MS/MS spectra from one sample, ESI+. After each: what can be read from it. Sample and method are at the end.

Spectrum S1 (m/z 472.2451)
72.082	16	C4H10N+
83.948	2
84.082	4	C5H10N+
97.102	2
117.113	2
123.045	5	C7H7O2+
163.039	18	C9H7O3+
165.054	6	C9H9O3+
220.096	9	C12H14NO3+
222.112	20	C12H16NO3+
243.065	4	C14H11O4+
285.076	3	C16H13O5+ (loss of C9H21N3O)
310.213	6	C16H28N3O3+ (loss of C9H6O3)
326.103	3	C18H16NO5+ (loss of C7H18N2O)
342.136	4	C22H18N2O2+•
384.145	4	C21H22NO6+ (loss of C4H12N2)
455.218	6	C25H31N2O6+ (loss of NH3)
472.244	100	C25H34N3O6+ (precursor)
Best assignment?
Ion C25H34N3O6+, likely [M+H]+ of C25H33N3O6; structure open. (p = 0.97). Observed at 1.3 min.
Candidates for C25H33N3O6 [M+H]+, with the chance of each: O=C1CCc2cc(O)c(O)cc2C(c2ccc(O)c(O)c2)CC(=O)NCCCCNCCCN1 0.27; O=C(C=Cc1ccc(O)c(O)c1)NCCCCNCCCNC(=O)CCc1ccc(O)c(O)c1 0.25; NCCCNCCCCN(C(=O)C=Cc1ccc(O)c(O)c1)C(=O)CCc1ccc(O)c(O)c1 0.05; not listed 0.43

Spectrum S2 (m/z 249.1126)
128.062	5	C10H8+•
129.070	14	C10H9+ (loss of C4H8O4)
131.086	12	C10H11+ (loss of C4H6O4)
141.070	3	C11H9+ (loss of C3H8O4)
143.086	6	C11H11+ (loss of C3H6O4)
144.057	3
145.066	3	C10H9O+ (loss of C4H8O3)
157.065	8	C11H9O+ (loss of C3H8O3)
159.081	30	C11H11O+ (loss of C3H6O3)
161.096	8	C11H13O+ (loss of C3H4O3)
170.073	5	C12H10O+•
171.081	7	C12H11O+ (loss of C2H6O3)
172.052	3	C11H8O2+•
173.060	4	C11H9O2+ (loss of C3H8O2)
187.076	19	C12H11O2+ (loss of C2H6O2)
189.091	10	C12H13O2+ (loss of C2H4O2)
203.071	4	C12H11O3+ (loss of C2H6O)
204.079	12	C12H12O3+•
216.078	4	C13H12O3+•
221.117	3	C13H17O3+ (loss of CO)
231.102	8	C14H15O3+ (loss of H2O)
249.113	100	C14H17O4+ (precursor)
What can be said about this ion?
Composition C14H17O4+; not identified further. (p = 1.00). Observed at 1.3 min.

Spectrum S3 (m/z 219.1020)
91.964	4
115.054	4	C9H7+ (loss of C4H8O3)
129.070	18	C10H9+ (loss of C3H6O3)
131.050	4	C9H7O+ (loss of C4H8O2)
131.086	25	C10H11+ (loss of C3H4O3)
141.070	16	C11H9+ (loss of C2H6O3)
154.941	6
157.065	15	C11H9O+ (loss of C2H6O2)
158.073	9	C11H10O+•
159.081	25	C11H11O+ (loss of C2H4O2)
160.076	11
169.065	13	C12H9O+ (loss of CH6O2)
172.953	18
174.068	35	C11H10O2+•
175.076	9	C11H11O2+ (loss of C2H4O)
186.067	9	C12H10O2+•
189.091	83	C12H13O2+ (loss of CH2O)
190.964	13
191.107	6	C12H15O2+ (loss of CO)
201.091	34	C13H13O2+ (loss of H2O)
202.086	8
219.102	100	C13H15O3+ (precursor)
Best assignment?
Composition C13H15O3+; not identified further. (p = 1.00). Observed at 1.4 min.

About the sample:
Organism: Solanum tuberosum
Mass spectrometer: Orbitrap
Extract: methanol with 1% acetic acid
Material: tuber skin (periderm)
Tags: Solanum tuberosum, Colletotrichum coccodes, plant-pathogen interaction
